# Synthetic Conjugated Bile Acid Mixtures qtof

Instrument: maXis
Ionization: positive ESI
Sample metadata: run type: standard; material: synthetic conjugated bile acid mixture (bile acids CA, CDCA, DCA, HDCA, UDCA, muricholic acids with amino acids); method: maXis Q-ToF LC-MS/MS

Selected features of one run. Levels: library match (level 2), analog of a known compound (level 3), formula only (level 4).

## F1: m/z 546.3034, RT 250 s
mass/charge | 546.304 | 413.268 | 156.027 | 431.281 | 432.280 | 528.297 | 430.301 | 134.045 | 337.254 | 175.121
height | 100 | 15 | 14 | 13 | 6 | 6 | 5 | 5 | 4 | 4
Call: Tentative: Asp-CA (C28H45NO8, [M+Na]+), CC(CCC(=O)NC(CC(=O)O)C(=O)O)C1CCC2C3C(O)CC4CC(O)CCC4(C)C3CC(O)C12C, or a close isomer. The spectrum does not separate it from Asp-bMCA (CC(CCC(=O)NC(CC(=O)O)C(=O)O)C1CCC2C3C(O)C(O)C4CC(O)CCC4(C)C3CCC12C).
Fragment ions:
546.304 C28H45NNaO8+ (precursor)
528.297 C28H43NNaO7+ loss of H2O
432.280 C25H38NO5+
430.301 C26H40NO4+
156.027 C4H7NNaO4+
134.045 C4H8NO4+

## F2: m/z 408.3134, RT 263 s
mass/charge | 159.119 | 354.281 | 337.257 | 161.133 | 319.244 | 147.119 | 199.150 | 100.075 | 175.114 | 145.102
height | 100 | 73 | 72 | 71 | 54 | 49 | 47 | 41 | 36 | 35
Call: Ion C24H42NO4+, likely [M+H]+ of C24H41NO4; structure open.
Candidates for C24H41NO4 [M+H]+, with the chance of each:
CC(CCC(N)=O)C1CCC2C3C(O)CC4CC(O)CCC4(C)C3CC(O)C12C, p=0.13
CC(CCC(N)=O)C1CCC2C3C(O)C(O)C4CC(O)CCC4(C)C3CCC12C (in silico), p=0.11
none of these, p=0.76
Fragment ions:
354.281 C24H36NO+ loss of 3 H2O
337.257 C24H33O+ loss of H9NO3
319.244 C24H31+ loss of H11NO4
199.150 C15H19+
175.114 C12H15O+
161.133 C12H17+
159.119 C12H15+
145.102 C11H13+
100.075 C5H10NO+

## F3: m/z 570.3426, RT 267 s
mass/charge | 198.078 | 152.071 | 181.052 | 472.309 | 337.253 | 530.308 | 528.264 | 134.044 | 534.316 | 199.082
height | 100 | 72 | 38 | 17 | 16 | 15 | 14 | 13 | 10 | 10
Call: The ion is C33H48NO7+.
Fragment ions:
472.309 C28H42NO5+ loss of C5H6O2
337.253 C24H33O+
198.078 C9H12NO4+
181.052 C9H9O4+
152.071 C8H10NO2+

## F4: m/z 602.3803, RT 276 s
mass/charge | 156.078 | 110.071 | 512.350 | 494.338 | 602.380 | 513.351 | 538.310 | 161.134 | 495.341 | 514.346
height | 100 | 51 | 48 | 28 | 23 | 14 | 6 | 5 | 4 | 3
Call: Ion C33H52N3O7+, likely [M+H]+ of C33H51N3O7; structure open.
Fragment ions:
512.350 C30H46N3O4+ loss of C3H6O3
161.134 C12H17+
156.078 C6H10N3O2+
110.071 C5H8N3+

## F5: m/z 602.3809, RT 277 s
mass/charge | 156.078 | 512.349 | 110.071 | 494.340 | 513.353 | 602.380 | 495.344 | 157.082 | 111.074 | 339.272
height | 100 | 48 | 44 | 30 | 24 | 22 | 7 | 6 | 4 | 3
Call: Ion C33H52N3O7+, likely [M+H]+ of C33H51N3O7; structure open.
Fragment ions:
602.380 C33H52N3O7+ (precursor)
513.353 C27H49N2O7+ loss of C6H3N
512.349 C30H46N3O4+ loss of C3H6O3
494.340 C30H44N3O3+
156.078 C6H10N3O2+
110.071 C5H8N3+

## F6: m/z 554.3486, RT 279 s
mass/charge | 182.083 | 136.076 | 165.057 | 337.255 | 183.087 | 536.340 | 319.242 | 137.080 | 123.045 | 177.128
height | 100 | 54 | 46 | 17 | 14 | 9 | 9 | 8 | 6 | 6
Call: The ion is C33H48NO6+. Likely class: Steroids and steroid derivatives.
Fragment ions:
536.340 C33H46NO5+ loss of H2O
337.255 C24H33O+
319.242 C24H31+
182.083 C9H12NO3+
177.128 C12H17O+
136.076 C8H10NO+
123.045 C7H7O2+

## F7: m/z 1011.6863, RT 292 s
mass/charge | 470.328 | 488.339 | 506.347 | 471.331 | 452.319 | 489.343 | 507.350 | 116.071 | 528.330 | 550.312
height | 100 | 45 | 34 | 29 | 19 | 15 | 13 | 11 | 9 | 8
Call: Best ion formula, uncertain: C58H95N2O12+.
Fragment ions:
470.328 C29H44NO4+
452.319 C29H42NO3+
116.071 C5H10NO2+

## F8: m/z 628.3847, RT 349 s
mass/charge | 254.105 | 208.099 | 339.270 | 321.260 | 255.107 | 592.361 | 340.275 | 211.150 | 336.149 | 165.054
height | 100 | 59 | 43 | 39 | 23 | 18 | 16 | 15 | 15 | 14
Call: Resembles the [M+H]+ spectrum of Ldopa-udca (CC(CCC(=O)NC(Cc1ccc(O)c(O)c1)C(=O)O)C1CCC2C3C(O)CC4CC(O)CCC4(C)C3CCC12C, m/z 572.3582); the precursor differs by +C3H4O. Ion C36H54NO8+, neutral C36H53NO8. The link is tentative.
Fragment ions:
336.149 C17H22NO6+
321.260 C24H33+
254.105 C12H16NO5+
211.150 C16H19+
208.099 C11H14NO3+
